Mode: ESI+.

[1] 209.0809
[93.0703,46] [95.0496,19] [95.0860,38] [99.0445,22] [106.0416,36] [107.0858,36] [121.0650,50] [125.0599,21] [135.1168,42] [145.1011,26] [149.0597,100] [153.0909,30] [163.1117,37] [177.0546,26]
Composition C11H13O4+; not identified further. (p = 1.00). Observed at 206 s.
Fragment ions: 177.0546 = C10H9O3+ loss of CH4O | 153.0909 = C9H13O2+ loss of C2O2 | 149.0597 = C9H9O2+ loss of C2H4O2 | 125.0599 = C7H9O2+ loss of C4H4O2 | 121.0650 = C8H9O+ loss of C3H4O3 | 107.0858 = C8H11+ | 106.0416 = C7H6O+• | 99.0445 = C5H7O2+ | 95.0860 = C7H11+ | 95.0496 = C6H7O+ | 93.0703 = C7H9+

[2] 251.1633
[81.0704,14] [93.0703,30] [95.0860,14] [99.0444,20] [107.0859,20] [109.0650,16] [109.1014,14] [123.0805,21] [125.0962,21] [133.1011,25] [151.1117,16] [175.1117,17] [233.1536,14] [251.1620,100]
No annotation. Observed at 211 s.

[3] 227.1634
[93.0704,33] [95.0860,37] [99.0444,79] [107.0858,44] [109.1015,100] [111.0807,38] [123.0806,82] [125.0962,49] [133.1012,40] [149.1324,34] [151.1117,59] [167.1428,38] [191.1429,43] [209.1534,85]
Likely formula C13H22O3 ([M+H]+, ion C13H23O3+). (p = 0.97). Observed at 233 s.
Fragment ions: 209.1534 = C13H21O2+ loss of H2O | 191.1429 = C13H19O+ loss of 2 H2O | 167.1428 = C11H19O+ loss of C2H4O2 | 151.1117 = C10H15O+ loss of C3H8O2 | 149.1324 = C11H17+ loss of C2H6O3 | 123.0806 = C8H11O+ | 111.0807 = C7H11O+ | 109.1015 = C8H13+ | 107.0858 = C8H11+ | 99.0444 = C5H7O2+ | 95.0860 = C7H11+ | 93.0704 = C7H9+

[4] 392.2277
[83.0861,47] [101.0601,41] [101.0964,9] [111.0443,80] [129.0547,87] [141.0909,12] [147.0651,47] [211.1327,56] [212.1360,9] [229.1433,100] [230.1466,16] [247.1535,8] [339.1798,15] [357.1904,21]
Likely formula C18H30O8 ([M+NH4]+, ion C18H34NO8+). (p = 1.00). Observed at 238 s.
Fragment ions: 357.1904 = C18H29O7+ loss of H2O + NH3 | 339.1798 = C18H27O6+ loss of 2 H2O + NH3 | 247.1535 = C12H23O5+ | 229.1433 = C12H21O4+ | 211.1327 = C12H19O3+ | 147.0651 = C6H11O4+ | 141.0909 = C8H13O2+ | 129.0547 = C6H9O3+ | 111.0443 = C6H7O2+ | 101.0964 = C6H13O+ | 101.0601 = C5H9O2+ | 83.0861 = C6H11+
Candidates for C18H30O8 [M+NH4]+, with the chance of each: 6-[6-(5-carboxypentanoyloxy)hexoxy]-6-oxohexanoic acid, O=C(O)CCCCC(=O)OCCCCCCOC(=O)CCCCC(=O)O: 0.16 | 6-[4-(5-carboxypentanoyloxy)hexoxy]-6-oxohexanoic acid, CCC(CCCOC(=O)CCCCC(=O)O)OC(=O)CCCCC(=O)O: 0.04 | CC(CCCOC(=O)CCCCC(=O)O)COC(=O)CCCCC(=O)O: 0.04 | 6-[5-(5-carboxypentanoyloxy)hexoxy]-6-oxohexanoic acid, CC(CCCCOC(=O)CCCCC(=O)O)OC(=O)CCCCC(=O)O: 0.04 | CC(CCOC(=O)CCCCC(=O)O)CCOC(=O)CCCCC(=O)O: 0.03 | none of these: 0.69

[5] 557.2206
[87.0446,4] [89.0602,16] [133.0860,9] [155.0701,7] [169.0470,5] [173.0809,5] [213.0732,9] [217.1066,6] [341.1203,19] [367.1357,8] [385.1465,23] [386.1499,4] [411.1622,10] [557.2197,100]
Likely formula C24H38O13 ([M+Na]+, ion C24H38NaO13+). Likely class: Carboxylic acids and derivatives. (p = 0.95). Observed at 225 s.
Fragment ions: 557.2197 = C24H38NaO13+ (precursor) | 411.1622 = C18H28NaO9+ | 385.1465 = C16H26NaO9+ | 367.1357 = C16H24NaO8+ | 341.1203 = C14H22NaO8+ | 217.1066 = C10H17O5+ | 213.0732 = C8H14NaO5+ | 173.0809 = C8H13O4+ | 169.0470 = C6H10NaO4+ | 155.0701 = C8H11O3+ | 89.0602 = C4H9O2+ | 87.0446 = C4H7O2+
Candidates for C24H38O13 [M+Na]+, with the chance of each: O=C(O)CCCCC(=O)OCCOC(=O)CCCCC(=O)OCCOC(=O)CCCCC(=O)OCCO (in silico): 0.14 | none of these: 0.86

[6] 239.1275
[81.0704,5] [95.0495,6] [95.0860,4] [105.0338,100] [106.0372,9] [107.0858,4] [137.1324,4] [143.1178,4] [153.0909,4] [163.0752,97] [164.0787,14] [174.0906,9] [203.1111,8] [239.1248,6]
Likely formula C13H18O4 ([M+H]+, ion C13H19O4+). Likely class: Benzene and substituted derivatives. (p = 0.93). Observed at 219 s.
Fragment ions: 163.0752 = C10H11O2+ loss of C3H8O2 | 137.1324 = C10H17+ | 105.0338 = C7H5O+ | 95.0860 = C7H11+ | 95.0495 = C6H7O+ | 81.0704 = C6H9+

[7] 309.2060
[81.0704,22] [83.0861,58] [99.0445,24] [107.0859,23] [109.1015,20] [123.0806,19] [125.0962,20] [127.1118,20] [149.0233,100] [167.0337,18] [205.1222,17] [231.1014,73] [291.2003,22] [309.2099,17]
Composition C18H29O4+; not identified further. (p = 0.99). Observed at 228 s.
Fragment ions: 309.2099 = C18H29O4+ (precursor) | 205.1222 = C13H17O2+ | 167.0337 = C8H7O4+ | 149.0233 = C8H5O3+ | 127.1118 = C8H15O+ | 123.0806 = C8H11O+ | 109.1015 = C8H13+ | 107.0859 = C8H11+ | 99.0445 = C5H7O2+ | 83.0861 = C6H11+ | 81.0704 = C6H9+

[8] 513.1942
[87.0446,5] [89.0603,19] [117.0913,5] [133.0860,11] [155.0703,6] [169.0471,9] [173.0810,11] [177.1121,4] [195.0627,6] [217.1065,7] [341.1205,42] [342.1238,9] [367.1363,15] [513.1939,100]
Likely formula C22H34O12 ([M+Na]+, ion C22H34NaO12+). Likely class: Carboxylic acids and derivatives. (p = 0.93). Observed at 224 s.
Fragment ions: 513.1939 = C22H34NaO12+ (precursor) | 367.1363 = C16H24NaO8+ | 341.1205 = C14H22NaO8+ | 217.1065 = C10H17O5+ | 195.0627 = C8H12NaO4+ | 177.1121 = C8H17O4+ | 173.0810 = C8H13O4+ | 169.0471 = C6H10NaO4+ | 155.0703 = C8H11O3+ | 117.0913 = C6H13O2+ | 89.0603 = C4H9O2+ | 87.0446 = C4H7O2+
Candidates for C22H34O12 [M+Na]+, with the chance of each: O=C(O)CCCCC(=O)OCCOC(=O)CCCCC(=O)OCCOC(=O)CCCCC(=O)O (in silico): 0.13 | none of these: 0.87

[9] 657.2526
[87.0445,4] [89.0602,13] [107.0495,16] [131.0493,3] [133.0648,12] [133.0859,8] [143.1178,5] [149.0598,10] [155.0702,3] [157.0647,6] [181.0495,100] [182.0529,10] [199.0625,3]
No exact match. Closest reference: a known compound, O=C(CCc1ccc(O)cc1)CC(CCc1ccc(O)cc1)OC1OC(COC(=O)C=Cc2ccc(O)cc2)C(O)C(O)C1O ([M+H]+ 623.2487), shifted by +34.0055 (+H2O2). Likely C34H40O13, observed as [M+H]+. Suggests two hydroxyls across a double bond. Treat the relationship as a lead only. Observed at 204 s.
Fragment ions: 181.0495 = C9H9O4+ | 157.0647 = C11H9O+ | 149.0598 = C9H9O2+ | 133.0648 = C9H9O+ | 131.0493 = C9H7O+ | 107.0495 = C7H7O+

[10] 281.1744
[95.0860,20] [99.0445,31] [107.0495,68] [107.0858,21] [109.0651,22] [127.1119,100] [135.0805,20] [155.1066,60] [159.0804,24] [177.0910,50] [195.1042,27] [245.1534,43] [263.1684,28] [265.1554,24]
Likely formula C16H24O4 ([M+H]+, ion C16H25O4+). (p = 0.94). Observed at 206 s.
Fragment ions: 245.1534 = C16H21O2+ loss of 2 H2O | 177.0910 = C11H13O2+ | 155.1066 = C9H15O2+ | 135.0805 = C9H11O+ | 127.1119 = C8H15O+ | 109.0651 = C7H9O+ | 107.0858 = C8H11+ | 107.0495 = C7H7O+ | 99.0445 = C5H7O2+ | 95.0860 = C7H11+

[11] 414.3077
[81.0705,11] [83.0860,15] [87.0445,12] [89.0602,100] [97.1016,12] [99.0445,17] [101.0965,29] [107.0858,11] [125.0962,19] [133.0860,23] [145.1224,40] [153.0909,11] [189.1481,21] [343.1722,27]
Likely formula C19H40O8 ([M+NH4]+, ion C19H44NO8+). Likely class: Organooxygen compounds. (p = 0.94). Observed at 209 s.
Fragment ions: 189.1481 = C10H21O3+ | 153.0909 = C9H13O2+ | 145.1224 = C8H17O2+ | 107.0858 = C8H11+ | 101.0965 = C6H13O+ | 99.0445 = C5H7O2+ | 97.1016 = C7H13+ | 89.0602 = C4H9O2+ | 87.0445 = C4H7O2+ | 83.0860 = C6H11+ | 81.0705 = C6H9+
Candidates for C19H40O8 [M+NH4]+, with the chance of each: CCCCOCCOCCOCCOCCOCCOCCOCCOC: 0.10 | none of these: 0.90

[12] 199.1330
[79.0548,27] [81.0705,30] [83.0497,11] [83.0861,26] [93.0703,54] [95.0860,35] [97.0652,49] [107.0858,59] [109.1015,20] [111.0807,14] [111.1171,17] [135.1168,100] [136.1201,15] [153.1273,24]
Composition C11H19O3+; not identified further. (p = 1.00). Observed at 218 s.
Fragment ions: 153.1273 = C10H17O+ loss of CH2O2 | 135.1168 = C10H15+ loss of CH2O2 + H2O | 111.1171 = C8H15+ loss of C3H4O3 | 111.0807 = C7H11O+ loss of C4H8O2 | 109.1015 = C8H13+ loss of C3H6O3 | 107.0858 = C8H11+ loss of C3H8O3 | 97.0652 = C6H9O+ | 95.0860 = C7H11+ | 93.0703 = C7H9+ | 83.0861 = C6H11+ | 83.0497 = C5H7O+ | 81.0705 = C6H9+ | 79.0548 = C6H7+

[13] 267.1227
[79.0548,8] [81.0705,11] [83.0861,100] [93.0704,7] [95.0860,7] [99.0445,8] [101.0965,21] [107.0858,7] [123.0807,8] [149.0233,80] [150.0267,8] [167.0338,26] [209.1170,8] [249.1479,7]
Likely formula C14H18O5 ([M+H]+, ion C14H19O5+). Likely class: Benzene and substituted derivatives. (p = 0.96). Observed at 214 s.
Fragment ions: 209.1170 = C12H17O3+ loss of C2H2O2 | 167.0338 = C8H7O4+ | 149.0233 = C8H5O3+ | 123.0807 = C8H11O+ | 107.0858 = C8H11+ | 101.0965 = C6H13O+ | 99.0445 = C5H7O2+ | 95.0860 = C7H11+ | 93.0704 = C7H9+ | 83.0861 = C6H11+ | 81.0705 = C6H9+ | 79.0548 = C6H7+

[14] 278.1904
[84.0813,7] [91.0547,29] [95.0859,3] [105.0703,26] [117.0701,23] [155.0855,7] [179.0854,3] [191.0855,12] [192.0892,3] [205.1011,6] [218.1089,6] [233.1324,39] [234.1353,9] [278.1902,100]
Level 3: C20H23N | [M+H]+ | Amitriptyline or isomer | CN(C)CCC=C1c2ccccc2CCc2ccccc21. (Benzenoids / Dibenzocycloheptenes). Observed at 235 s.
Fragment ions: 278.1902 = C20H24N+ (precursor) | 233.1324 = C18H17+ loss of C2H7N | 218.1089 = C17H14+• | 205.1011 = C16H13+ loss of C4H11N | 191.0855 = C15H11+ loss of C5H13N | 179.0854 = C14H11+ loss of C6H13N | 155.0855 = C12H11+ | 117.0701 = C9H9+ | 105.0703 = C8H9+ | 91.0547 = C7H7+ | 84.0813 = C5H10N+

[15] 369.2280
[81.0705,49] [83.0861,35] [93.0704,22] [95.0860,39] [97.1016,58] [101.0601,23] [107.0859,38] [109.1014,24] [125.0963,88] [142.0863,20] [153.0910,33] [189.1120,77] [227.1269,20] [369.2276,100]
Composition C20H33O6+; not identified further. (p = 1.00). Observed at 230 s.
Fragment ions: 369.2276 = C20H33O6+ (precursor) | 227.1269 = C12H19O4+ | 189.1120 = C9H17O4+ | 153.0910 = C9H13O2+ | 109.1014 = C8H13+ | 107.0859 = C8H11+ | 101.0601 = C5H9O2+ | 97.1016 = C7H13+ | 95.0860 = C7H11+ | 93.0704 = C7H9+ | 83.0861 = C6H11+ | 81.0705 = C6H9+

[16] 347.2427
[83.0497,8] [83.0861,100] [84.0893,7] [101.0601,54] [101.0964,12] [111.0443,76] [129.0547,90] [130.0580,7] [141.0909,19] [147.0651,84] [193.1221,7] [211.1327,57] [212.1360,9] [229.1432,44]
Likely formula C18H34O6 ([M+H]+, ion C18H35O6+). Likely class: Fatty Acyls. (p = 0.98). Observed at 238 s.
Fragment ions: 229.1432 = C12H21O4+ | 147.0651 = C6H11O4+ | 141.0909 = C8H13O2+ | 129.0547 = C6H9O3+ | 111.0443 = C6H7O2+ | 101.0964 = C6H13O+ | 101.0601 = C5H9O2+ | 83.0861 = C6H11+ | 83.0497 = C5H7O+
Candidates for C18H34O6 [M+H]+, with the chance of each: bis(6-hydroxyhexyl) hexanedioate, O=C(CCCCC(=O)OCCCCCCO)OCCCCCCO: 0.21 | none of these: 0.79

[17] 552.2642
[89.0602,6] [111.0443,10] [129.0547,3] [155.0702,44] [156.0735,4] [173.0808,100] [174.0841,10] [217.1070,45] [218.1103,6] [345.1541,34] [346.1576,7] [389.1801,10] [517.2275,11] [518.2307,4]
Likely formula C24H38O13 ([M+NH4]+, ion C24H42NO13+). Likely class: Carboxylic acids and derivatives. (p = 0.97). Observed at 224 s.
Fragment ions: 517.2275 = C24H37O12+ loss of H2O + NH3 | 389.1801 = C18H29O9+ | 345.1541 = C16H25O8+ | 217.1070 = C10H17O5+ | 173.0808 = C8H13O4+ | 155.0702 = C8H11O3+ | 111.0443 = C6H7O2+ | 89.0602 = C4H9O2+
Candidates for C24H38O13 [M+NH4]+, with the chance of each: O=C(O)CCCCC(=O)OCCOC(=O)CCCCC(=O)OCCOC(=O)CCCCC(=O)OCCO (in silico): 0.08 | O=C(O)CCCCC(=O)OCCOCCOC(=O)CCCCC(=O)OCCOC(=O)CCCCC(=O)O (in silico): 0.03 | none of these: 0.89

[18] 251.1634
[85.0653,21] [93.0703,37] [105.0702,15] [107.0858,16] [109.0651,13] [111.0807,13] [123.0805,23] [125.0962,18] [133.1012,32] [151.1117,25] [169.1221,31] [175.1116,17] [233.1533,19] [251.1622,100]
Unassigned. Observed at 216 s.

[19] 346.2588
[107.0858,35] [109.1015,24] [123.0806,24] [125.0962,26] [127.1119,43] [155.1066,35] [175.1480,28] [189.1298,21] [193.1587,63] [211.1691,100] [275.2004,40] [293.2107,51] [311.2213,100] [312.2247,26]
Likely formula C18H32O5 ([M+NH4]+, ion C18H36NO5+). (p = 0.90). Observed at 203 s.
Fragment ions: 311.2213 = C18H31O4+ loss of H2O + NH3 | 293.2107 = C18H29O3+ loss of 2 H2O + NH3 | 275.2004 = C18H27O2+ loss of H9NO3 | 211.1691 = C13H23O2+ | 175.1480 = C13H19+ | 155.1066 = C9H15O2+ | 127.1119 = C8H15O+ | 123.0806 = C8H11O+ | 109.1015 = C8H13+ | 107.0858 = C8H11+

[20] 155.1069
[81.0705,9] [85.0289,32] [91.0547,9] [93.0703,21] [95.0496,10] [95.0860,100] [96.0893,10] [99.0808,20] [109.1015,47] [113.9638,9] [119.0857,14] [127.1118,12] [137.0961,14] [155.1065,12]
Composition C9H15O2+; not identified further. (p = 1.00). Observed at 210 s.
Fragment ions: 155.1065 = C9H15O2+ (precursor) | 137.0961 = C9H13O+ loss of H2O | 127.1118 = C8H15O+ loss of CO | 119.0857 = C9H11+ loss of 2 H2O | 109.1015 = C8H13+ loss of CH2O2 | 99.0808 = C6H11O+ loss of C3H4O | 95.0860 = C7H11+ loss of C2H4O2 | 95.0496 = C6H7O+ loss of C3H8O | 93.0703 = C7H9+ loss of C2H6O2 | 91.0547 = C7H7+ loss of C2H8O2 | 85.0289 = C4H5O2+ loss of C5H10 | 81.0705 = C6H9+ loss of C3H6O2

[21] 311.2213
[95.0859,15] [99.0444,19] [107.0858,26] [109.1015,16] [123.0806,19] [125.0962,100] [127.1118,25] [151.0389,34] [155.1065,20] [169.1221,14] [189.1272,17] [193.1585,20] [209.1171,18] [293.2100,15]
Composition C18H31O4+; not identified further. (p = 1.00). Observed at 208 s.
Fragment ions: 293.2100 = C18H29O3+ loss of H2O | 209.1171 = C12H17O3+ | 193.1585 = C13H21O+ | 169.1221 = C10H17O2+ | 155.1065 = C9H15O2+ | 151.0389 = C8H7O3+ | 127.1118 = C8H15O+ | 123.0806 = C8H11O+ | 109.1015 = C8H13+ | 107.0858 = C8H11+ | 99.0444 = C5H7O2+ | 95.0859 = C7H11+

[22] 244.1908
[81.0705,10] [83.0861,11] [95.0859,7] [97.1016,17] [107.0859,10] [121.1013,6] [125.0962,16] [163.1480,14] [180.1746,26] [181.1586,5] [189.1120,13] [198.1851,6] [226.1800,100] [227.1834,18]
Likely formula C13H25NO3 ([M+H]+, ion C13H26NO3+). Likely class: Fatty Acyls. (p = 0.96). Observed at 226 s.
Fragment ions: 226.1800 = C13H24NO2+ loss of H2O | 198.1851 = C12H24NO+ loss of CH2O2 | 181.1586 = C12H21O+ loss of CH5NO2 | 180.1746 = C12H22N+ loss of CH2O2 + H2O | 163.1480 = C12H19+ loss of CH7NO3 | 121.1013 = C9H13+ | 107.0859 = C8H11+ | 97.1016 = C7H13+ | 95.0859 = C7H11+ | 83.0861 = C6H11+ | 81.0705 = C6H9+
Candidates for C13H25NO3 [M+H]+, with the chance of each: 13-amino-13-oxotridecanoic acid, NC(=O)CCCCCCCCCCCC(=O)O (in silico): 0.21 | none of these: 0.79

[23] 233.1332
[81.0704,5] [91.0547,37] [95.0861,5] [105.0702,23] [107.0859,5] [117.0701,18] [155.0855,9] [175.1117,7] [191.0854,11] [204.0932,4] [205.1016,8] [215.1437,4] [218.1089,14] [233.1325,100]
Composition C18H17+; not identified further. (p = 1.00). Observed at 230 s.
Fragment ions: 233.1325 = C18H17+ (precursor) | 218.1089 = C17H14+• | 205.1016 = C16H13+ loss of C2H4 | 204.0932 = C16H12+• | 191.0854 = C15H11+ loss of C3H6 | 155.0855 = C12H11+ loss of C6H6 | 117.0701 = C9H9+ | 107.0859 = C8H11+ | 105.0702 = C8H9+ | 95.0861 = C7H11+ | 91.0547 = C7H7+ | 81.0704 = C6H9+

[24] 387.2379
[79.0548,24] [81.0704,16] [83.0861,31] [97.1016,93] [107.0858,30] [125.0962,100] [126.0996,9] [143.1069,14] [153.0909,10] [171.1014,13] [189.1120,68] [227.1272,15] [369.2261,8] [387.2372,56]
Composition C20H35O7+; not identified further. (p = 0.97). Observed at 232 s.
Fragment ions: 387.2372 = C20H35O7+ (precursor) | 369.2261 = C20H33O6+ loss of H2O | 227.1272 = C12H19O4+ | 189.1120 = C9H17O4+ | 171.1014 = C9H15O3+ | 153.0909 = C9H13O2+ | 143.1069 = C8H15O2+ | 107.0858 = C8H11+ | 97.1016 = C7H13+ | 83.0861 = C6H11+ | 81.0704 = C6H9+ | 79.0548 = C6H7+

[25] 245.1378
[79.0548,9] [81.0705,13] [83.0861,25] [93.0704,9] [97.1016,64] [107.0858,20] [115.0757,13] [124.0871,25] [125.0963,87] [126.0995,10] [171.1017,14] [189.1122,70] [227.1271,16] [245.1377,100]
Composition C12H21O5+; not identified further. (p = 0.99). Observed at 244 s.
Fragment ions: 245.1377 = C12H21O5+ (precursor) | 227.1271 = C12H19O4+ loss of H2O | 189.1122 = C9H17O4+ loss of C3H4O | 171.1017 = C9H15O3+ loss of C3H6O2 | 115.0757 = C6H11O2+ | 107.0858 = C8H11+ | 97.1016 = C7H13+ | 93.0704 = C7H9+ | 83.0861 = C6H11+ | 81.0705 = C6H9+ | 79.0548 = C6H7+

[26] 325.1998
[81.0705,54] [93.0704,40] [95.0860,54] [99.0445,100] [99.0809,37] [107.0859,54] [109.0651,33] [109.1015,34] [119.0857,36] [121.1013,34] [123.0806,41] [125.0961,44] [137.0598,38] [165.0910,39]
Likely formula C18H28O5 ([M+H]+, ion C18H29O5+). (p = 0.87). Observed at 234 s.
Fragment ions: 165.0910 = C10H13O2+ | 137.0598 = C8H9O2+ | 123.0806 = C8H11O+ | 121.1013 = C9H13+ | 119.0857 = C9H11+ | 109.1015 = C8H13+ | 109.0651 = C7H9O+ | 107.0859 = C8H11+ | 99.0809 = C6H11O+ | 99.0445 = C5H7O2+ | 95.0860 = C7H11+ | 93.0704 = C7H9+ | 81.0705 = C6H9+
Candidates for C18H28O5 [M+H]+, with the chance of each: Hymeglusin, CC(=CC(=O)O)C=C(C)CC(C)CCCCC1OC(=O)C1CO: 0.09 | CC12CC3OCCCC3OC1CC1OC3CCCOC3CC1O2: 0.05 | none of these: 0.86

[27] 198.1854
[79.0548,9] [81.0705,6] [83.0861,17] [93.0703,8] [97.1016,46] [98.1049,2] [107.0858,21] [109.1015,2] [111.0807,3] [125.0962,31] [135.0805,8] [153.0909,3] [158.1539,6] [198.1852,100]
Composition C12H24NO+; not identified further. (p = 0.99). Observed at 241 s.
Fragment ions: 198.1852 = C12H24NO+ (precursor) | 158.1539 = C9H20NO+ loss of C3H4 | 111.0807 = C7H11O+ loss of C5H13N | 109.1015 = C8H13+ loss of C4H11NO | 107.0858 = C8H11+ loss of C4H13NO | 97.1016 = C7H13+ | 93.0703 = C7H9+ | 83.0861 = C6H11+ | 81.0705 = C6H9+ | 79.0548 = C6H7+

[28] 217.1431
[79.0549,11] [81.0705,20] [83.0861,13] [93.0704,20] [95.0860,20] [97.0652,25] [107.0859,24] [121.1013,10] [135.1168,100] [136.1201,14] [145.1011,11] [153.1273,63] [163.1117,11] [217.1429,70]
Composition C11H21O4+; not identified further. Likely class: Fatty Acyls. (p = 1.00). Observed at 218 s.
Fragment ions: 217.1429 = C11H21O4+ (precursor) | 163.1117 = C11H15O+ loss of 3 H2O | 153.1273 = C10H17O+ loss of CH2O2 + H2O | 145.1011 = C11H13+ loss of H8O4 | 135.1168 = C10H15+ loss of CH6O4 | 121.1013 = C9H13+ loss of C2H8O4 | 107.0859 = C8H11+ | 97.0652 = C6H9O+ | 95.0860 = C7H11+ | 93.0704 = C7H9+ | 83.0861 = C6H11+ | 81.0705 = C6H9+ | 79.0549 = C6H7+

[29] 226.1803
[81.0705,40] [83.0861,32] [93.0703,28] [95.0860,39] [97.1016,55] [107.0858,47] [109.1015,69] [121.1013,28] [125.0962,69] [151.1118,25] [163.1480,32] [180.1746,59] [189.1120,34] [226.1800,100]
Composition C13H24NO2+; not identified further. (p = 0.96). Observed at 227 s.
Fragment ions: 226.1800 = C13H24NO2+ (precursor) | 180.1746 = C12H22N+ loss of CH2O2 | 163.1480 = C12H19+ loss of CH5NO2 | 151.1118 = C10H15O+ loss of C3H9NO | 121.1013 = C9H13+ | 109.1015 = C8H13+ | 107.0858 = C8H11+ | 97.1016 = C7H13+ | 95.0860 = C7H11+ | 93.0703 = C7H9+ | 83.0861 = C6H11+ | 81.0705 = C6H9+

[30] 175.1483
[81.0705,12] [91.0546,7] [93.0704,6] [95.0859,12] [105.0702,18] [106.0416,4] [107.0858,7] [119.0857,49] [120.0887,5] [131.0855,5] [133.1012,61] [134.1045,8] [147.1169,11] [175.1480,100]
Composition C13H19+; not identified further. (p = 1.00). Observed at 212 s.
Fragment ions: 175.1480 = C13H19+ (precursor) | 147.1169 = C11H15+ loss of C2H4 | 131.0855 = C10H11+ loss of C3H8 | 119.0857 = C9H11+ loss of C4H8 | 107.0858 = C8H11+ loss of C5H8 | 105.0702 = C8H9+ loss of C5H10 | 95.0859 = C7H11+ loss of C6H8 | 93.0704 = C7H9+ loss of C6H10 | 91.0546 = C7H7+ loss of C6H12 | 81.0705 = C6H9+ loss of C7H10
Candidates for C13H20O [M+H-H2O]+, with the chance of each: 2,5,5-trimethyl-1,3,6,7-tetrahydronaphthalen-2-ol, CC1(O)CC=C2C(=CCCC2(C)C)C1: 0.12 | CC1=CC2=CC(O)CC(C)(C)C2CC1 (in silico): 0.03 | none of these: 0.85

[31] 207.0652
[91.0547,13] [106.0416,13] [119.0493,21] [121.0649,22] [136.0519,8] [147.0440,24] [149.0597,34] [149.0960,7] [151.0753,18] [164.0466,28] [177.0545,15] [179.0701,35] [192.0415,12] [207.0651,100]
Composition C11H11O4+; not identified further. (p = 1.00). Observed at 227 s.
Fragment ions: 207.0651 = C11H11O4+ (precursor) | 192.0415 = C10H8O4+• | 179.0701 = C10H11O3+ loss of CO | 177.0545 = C10H9O3+ loss of CH2O | 164.0466 = C9H8O3+• | 151.0753 = C9H11O2+ loss of C2O2 | 149.0597 = C9H9O2+ loss of C2H2O2 | 147.0440 = C9H7O2+ loss of C2H4O2 | 136.0519 = C8H8O2+• | 121.0649 = C8H9O+ loss of C3H2O3 | 119.0493 = C8H7O+ loss of C3H4O3 | 106.0416 = C7H6O+• | 91.0547 = C7H7+

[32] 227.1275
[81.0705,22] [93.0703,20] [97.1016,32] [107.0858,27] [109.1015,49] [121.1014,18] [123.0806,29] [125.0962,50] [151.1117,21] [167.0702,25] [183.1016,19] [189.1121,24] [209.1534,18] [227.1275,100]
Composition C12H19O4+; not identified further. (p = 0.99). Observed at 215 s.
Fragment ions: 227.1275 = C12H19O4+ (precursor) | 189.1121 = C9H17O4+ loss of C3H2 | 183.1016 = C10H15O3+ loss of C2H4O | 167.0702 = C9H11O3+ loss of C3H8O | 151.1117 = C10H15O+ loss of C2H4O3 | 123.0806 = C8H11O+ | 121.1014 = C9H13+ | 109.1015 = C8H13+ | 107.0858 = C8H11+ | 97.1016 = C7H13+ | 93.0703 = C7H9+ | 81.0705 = C6H9+

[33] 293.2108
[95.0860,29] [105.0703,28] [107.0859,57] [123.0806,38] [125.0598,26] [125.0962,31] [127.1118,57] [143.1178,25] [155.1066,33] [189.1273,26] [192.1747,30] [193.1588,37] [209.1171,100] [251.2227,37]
Composition C18H29O3+; not identified further. (p = 0.99). Observed at 204 s.
Fragment ions: 209.1171 = C12H17O3+ loss of C6H12 | 193.1588 = C13H21O+ | 189.1273 = C13H17O+ | 155.1066 = C9H15O2+ | 127.1118 = C8H15O+ | 125.0598 = C7H9O2+ | 123.0806 = C8H11O+ | 107.0859 = C8H11+ | 105.0703 = C8H9+ | 95.0860 = C7H11+

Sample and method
Species: Homo sapiens
Acquired on: Q Exactive
Study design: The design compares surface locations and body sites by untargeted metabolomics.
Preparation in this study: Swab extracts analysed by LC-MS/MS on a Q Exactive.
Sample: material: skin swab
Data set: MS Human habitat Group 3
